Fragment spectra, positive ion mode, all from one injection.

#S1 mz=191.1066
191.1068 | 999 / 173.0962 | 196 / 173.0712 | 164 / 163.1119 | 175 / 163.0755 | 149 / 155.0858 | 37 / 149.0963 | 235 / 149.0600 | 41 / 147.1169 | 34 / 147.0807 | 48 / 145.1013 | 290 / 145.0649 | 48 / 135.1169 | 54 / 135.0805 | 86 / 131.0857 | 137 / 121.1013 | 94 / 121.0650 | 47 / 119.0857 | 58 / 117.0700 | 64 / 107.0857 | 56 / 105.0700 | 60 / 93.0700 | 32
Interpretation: The ion is C12H15O2+. RT 12.5 min.
Peak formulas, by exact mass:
  m/z 191.1068 C12H15O2+ precursor
  m/z 173.0962 C12H13O+ (H2O lost)
  m/z 163.1119 C11H15O+ (CO lost)
  m/z 163.0755 C10H11O2+ (C2H4 lost)
  m/z 155.0858 C12H11+ (2 H2O lost)
  m/z 149.0963 C10H13O+ (C2H2O lost)
  m/z 149.0600 C9H9O2+ (C3H6 lost)
  m/z 147.1169 C11H15+ (CO2 lost)
  m/z 147.0807 C10H11O+ (C2H4O lost)
  m/z 145.1013 C11H13+ (CH2O2 lost)
  m/z 145.0649 C10H9O+ (C2H6O lost)
  m/z 135.1169 C10H15+ (C2O2 lost)
  m/z 135.0805 C9H11O+ (C3H4O lost)
  m/z 131.0857 C10H11+ (C2H4O2 lost)
  m/z 121.1013 C9H13+ (C3H2O2 lost)
  m/z 121.0650 C8H9O+ (C4H6O lost)
  m/z 119.0857 C9H11+ (C3H4O2 lost)
  m/z 117.0700 C9H9+ (C3H6O2 lost)
  m/z 107.0857 C8H11+ (C4H4O2 lost)
  m/z 105.0700 C8H9+ (C4H6O2 lost)
  m/z 93.0700 C7H9+ (C5H6O2 lost)

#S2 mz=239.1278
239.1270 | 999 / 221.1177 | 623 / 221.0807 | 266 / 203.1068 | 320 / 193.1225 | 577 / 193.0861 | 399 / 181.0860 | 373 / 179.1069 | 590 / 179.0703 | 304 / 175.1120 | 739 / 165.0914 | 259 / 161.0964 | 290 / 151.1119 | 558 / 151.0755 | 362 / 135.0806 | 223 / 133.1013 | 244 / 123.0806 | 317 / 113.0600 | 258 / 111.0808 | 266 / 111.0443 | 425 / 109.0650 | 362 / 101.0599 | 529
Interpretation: The ion is C13H19O4+. RT 12.5 min.
Peak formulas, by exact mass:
  m/z 239.1270 C13H19O4+ precursor
  m/z 221.1177 C13H17O3+ (H2O lost)
  m/z 203.1068 C13H15O2+ (2 H2O lost)
  m/z 193.1225 C12H17O2+ (CH2O2 lost)
  m/z 193.0861 C11H13O3+ (C2H6O lost)
  m/z 181.0860 C10H13O3+ (C3H6O lost)
  m/z 179.1069 C11H15O2+ (C2H4O2 lost)
  m/z 179.0703 C10H11O3+ (C3H8O lost)
  m/z 175.1120 C12H15O+ (CH2O2 + H2O lost)
  m/z 165.0914 C10H13O2+ (C3H6O2 lost)
  m/z 161.0964 C11H13O+ (C2H6O3 lost)
  m/z 151.1119 C10H15O+ (C3H4O3 lost)
  m/z 151.0755 C9H11O2+ (C4H8O2 lost)
  m/z 135.0806 C9H11O+ (C4H8O3 lost)
  m/z 133.1013 C10H13+ (C3H6O4 lost)
  m/z 123.0806 C8H11O+ (C5H8O3 lost)
  m/z 113.0600 C6H9O2+ (C7H10O2 lost)
  m/z 111.0808 C7H11O+ (C6H8O3 lost)
  m/z 111.0443 C6H7O2+ (C7H12O2 lost)
  m/z 109.0650 C7H9O+ (C6H10O3 lost)
  m/z 101.0599 C5H9O2+ (C8H10O2 lost)

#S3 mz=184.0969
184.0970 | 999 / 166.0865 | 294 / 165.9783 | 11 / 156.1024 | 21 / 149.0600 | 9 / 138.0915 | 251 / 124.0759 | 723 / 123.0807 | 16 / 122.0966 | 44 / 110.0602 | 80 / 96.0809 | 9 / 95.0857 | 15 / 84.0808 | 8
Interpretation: Likely formula C9H13NO3 ([M+H]+, ion C9H14NO3+). RT 12.6 min.
Chance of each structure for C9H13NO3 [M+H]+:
  0.07 CC1(C)OC(=O)C2C(=O)NCCC21
  0.04 O=C(O)CC12CCCN1C(=O)CC2 (in silico)
  0.89 other
Peak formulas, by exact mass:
  m/z 184.0970 C9H14NO3+ precursor
  m/z 166.0865 C9H12NO2+ (H2O lost)
  m/z 138.0915 C8H12NO+ (CH2O2 lost)
  m/z 124.0759 C7H10NO+ (C2H4O2 lost)
  m/z 122.0966 C8H12N+ (CH2O3 lost)
  m/z 110.0602 C6H8NO+ (C3H6O2 lost)

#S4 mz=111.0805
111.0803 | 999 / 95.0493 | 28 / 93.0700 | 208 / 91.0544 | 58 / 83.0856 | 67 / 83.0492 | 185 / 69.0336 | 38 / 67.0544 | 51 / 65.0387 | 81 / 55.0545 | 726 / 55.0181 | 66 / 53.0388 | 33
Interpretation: The ion is C7H11O+. RT 12.6 min.
Peak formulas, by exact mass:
  m/z 111.0803 C7H11O+ precursor
  m/z 93.0700 C7H9+ (H2O lost)
  m/z 83.0856 C6H11+ (CO lost)
  m/z 83.0492 C5H7O+ (C2H4 lost)
  m/z 69.0336 C4H5O+ (C3H6 lost)
  m/z 67.0544 C5H7+ (C2H4O lost)
  m/z 65.0387 C5H5+ (C2H6O lost)
  m/z 55.0545 C4H7+ (C3H4O lost)
  m/z 55.0181 C3H3O+ (C4H8 lost)
  m/z 53.0388 C4H5+ (C3H6O lost)

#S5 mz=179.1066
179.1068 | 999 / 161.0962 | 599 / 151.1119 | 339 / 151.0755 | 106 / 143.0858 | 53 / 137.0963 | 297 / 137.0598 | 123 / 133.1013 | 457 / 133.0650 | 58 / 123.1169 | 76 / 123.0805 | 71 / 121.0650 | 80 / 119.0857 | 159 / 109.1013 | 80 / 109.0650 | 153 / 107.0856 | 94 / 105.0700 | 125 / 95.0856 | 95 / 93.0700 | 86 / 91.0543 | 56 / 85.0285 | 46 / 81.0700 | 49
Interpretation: The ion is C11H15O2+. RT 12.7 min.
Peak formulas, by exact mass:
  m/z 179.1068 C11H15O2+ precursor
  m/z 161.0962 C11H13O+ (H2O lost)
  m/z 151.1119 C10H15O+ (CO lost)
  m/z 151.0755 C9H11O2+ (C2H4 lost)
  m/z 143.0858 C11H11+ (2 H2O lost)
  m/z 137.0963 C9H13O+ (C2H2O lost)
  m/z 137.0598 C8H9O2+ (C3H6 lost)
  m/z 133.1013 C10H13+ (CH2O2 lost)
  m/z 133.0650 C9H9O+ (C2H6O lost)
  m/z 123.1169 C9H15+ (C2O2 lost)
  m/z 123.0805 C8H11O+ (C3H4O lost)
  m/z 121.0650 C8H9O+ (C3H6O lost)
  m/z 119.0857 C9H11+ (C2H4O2 lost)
  m/z 109.1013 C8H13+ (C3H2O2 lost)
  m/z 109.0650 C7H9O+ (C4H6O lost)
  m/z 107.0856 C8H11+ (C3H4O2 lost)
  m/z 105.0700 C8H9+ (C3H6O2 lost)
  m/z 95.0856 C7H11+ (C4H4O2 lost)
  m/z 93.0700 C7H9+ (C4H6O2 lost)
  m/z 91.0543 C7H7+ (C4H8O2 lost)
  m/z 85.0285 C4H5O2+ (C7H10 lost)
  m/z 81.0700 C6H9+ (C5H6O2 lost)

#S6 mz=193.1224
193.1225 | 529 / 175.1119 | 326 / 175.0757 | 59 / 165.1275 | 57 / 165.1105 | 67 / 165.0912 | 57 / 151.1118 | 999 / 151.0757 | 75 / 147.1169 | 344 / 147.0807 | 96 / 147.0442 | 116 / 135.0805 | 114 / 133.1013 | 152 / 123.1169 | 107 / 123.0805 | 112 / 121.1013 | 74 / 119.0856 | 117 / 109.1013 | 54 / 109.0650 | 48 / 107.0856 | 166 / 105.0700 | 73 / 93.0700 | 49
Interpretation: The ion is C12H17O2+. RT 12.7 min.
Peak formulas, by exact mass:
  m/z 193.1225 C12H17O2+ precursor
  m/z 175.1119 C12H15O+ (H2O lost)
  m/z 165.1275 C11H17O+ (CO lost)
  m/z 165.0912 C10H13O2+ (C2H4 lost)
  m/z 151.1118 C10H15O+ (C2H2O lost)
  m/z 151.0757 C9H11O2+ (C3H6 lost)
  m/z 147.1169 C11H15+ (CH2O2 lost)
  m/z 147.0807 C10H11O+ (C2H6O lost)
  m/z 135.0805 C9H11O+ (C3H6O lost)
  m/z 133.1013 C10H13+ (C2H4O2 lost)
  m/z 123.1169 C9H15+ (C3H2O2 lost)
  m/z 123.0805 C8H11O+ (C4H6O lost)
  m/z 121.1013 C9H13+ (C3H4O2 lost)
  m/z 119.0856 C9H11+ (C3H6O2 lost)
  m/z 109.1013 C8H13+ (C4H4O2 lost)
  m/z 109.0650 C7H9O+ (C5H8O lost)
  m/z 107.0856 C8H11+ (C4H6O2 lost)
  m/z 105.0700 C8H9+ (C4H8O2 lost)
  m/z 93.0700 C7H9+ (C5H8O2 lost)

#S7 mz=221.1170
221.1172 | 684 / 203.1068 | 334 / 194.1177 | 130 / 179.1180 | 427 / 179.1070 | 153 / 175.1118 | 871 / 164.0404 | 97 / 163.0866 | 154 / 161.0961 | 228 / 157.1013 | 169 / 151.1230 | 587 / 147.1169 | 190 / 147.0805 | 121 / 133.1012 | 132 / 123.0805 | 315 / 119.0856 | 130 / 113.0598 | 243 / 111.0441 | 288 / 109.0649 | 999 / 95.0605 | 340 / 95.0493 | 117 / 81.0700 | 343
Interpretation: The ion is C13H17O3+. RT 12.7 min.
Peak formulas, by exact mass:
  m/z 221.1172 C13H17O3+ precursor
  m/z 203.1068 C13H15O2+ (H2O lost)
  m/z 179.1070 C11H15O2+ (C2H2O lost)
  m/z 175.1118 C12H15O+ (CH2O2 lost)
  m/z 161.0961 C11H13O+ (C2H4O2 lost)
  m/z 157.1013 C12H13+ (CH2O2 + H2O lost)
  m/z 147.1169 C11H15+ (C2H2O3 lost)
  m/z 147.0805 C10H11O+ (C3H6O2 lost)
  m/z 133.1012 C10H13+ (C3H4O3 lost)
  m/z 123.0805 C8H11O+ (C5H6O2 lost)
  m/z 119.0856 C9H11+ (C4H6O3 lost)
  m/z 113.0598 C6H9O2+ (C7H8O lost)
  m/z 111.0441 C6H7O2+ (C7H10O lost)
  m/z 109.0649 C7H9O+ (C6H8O2 lost)
  m/z 95.0493 C6H7O+ (C7H10O2 lost)
  m/z 81.0700 C6H9+ (C7H8O3 lost)

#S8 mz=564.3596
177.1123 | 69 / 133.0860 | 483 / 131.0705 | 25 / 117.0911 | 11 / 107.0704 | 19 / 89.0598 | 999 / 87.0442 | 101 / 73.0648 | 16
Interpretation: C24H50O13, [M+NH4]+: dodecaethylene glycol or an isomer (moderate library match). OCCOCCOCCOCCOCCOCCOCCOCCOCCOCCOCCOCCO. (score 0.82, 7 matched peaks). RT 12.8 min.
Peak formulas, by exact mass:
  m/z 177.1123 C8H17O4+
  m/z 133.0860 C6H13O3+
  m/z 131.0705 C6H11O3+
  m/z 117.0911 C6H13O2+
  m/z 89.0598 C4H9O2+
  m/z 87.0442 C4H7O2+
  m/z 73.0648 C4H9O+

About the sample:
Acquired on: Q Exactive HF
Study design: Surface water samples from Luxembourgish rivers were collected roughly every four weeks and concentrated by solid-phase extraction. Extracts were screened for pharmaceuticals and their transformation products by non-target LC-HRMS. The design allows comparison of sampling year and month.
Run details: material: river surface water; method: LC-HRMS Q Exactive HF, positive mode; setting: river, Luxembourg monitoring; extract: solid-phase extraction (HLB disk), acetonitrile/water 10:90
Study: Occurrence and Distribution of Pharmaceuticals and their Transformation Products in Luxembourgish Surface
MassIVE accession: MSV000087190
